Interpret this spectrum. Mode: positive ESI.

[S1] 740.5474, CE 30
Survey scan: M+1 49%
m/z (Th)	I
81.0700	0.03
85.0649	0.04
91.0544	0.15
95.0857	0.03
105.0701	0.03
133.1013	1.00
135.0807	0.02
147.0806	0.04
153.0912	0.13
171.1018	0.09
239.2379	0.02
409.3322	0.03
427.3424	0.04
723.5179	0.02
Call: Main product ions: 171.1018 C9H15O3+, 153.0912 C9H13O2+, 133.1013 C10H13+, 91.0544 C7H7+, 85.0649 C5H9O+. Tentative composition C45H74NO7+. (p = 0.68). tR 333 s.

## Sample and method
Organism: Arabidopsis thaliana
Mass spectrometer: Thermo Q Exactive HF hybrid Orbitrap
Method: lipidomics, CSH C18, positive mode
Material: plant tissue
Project: Arabidopsis Nit1 knockout metabolomics
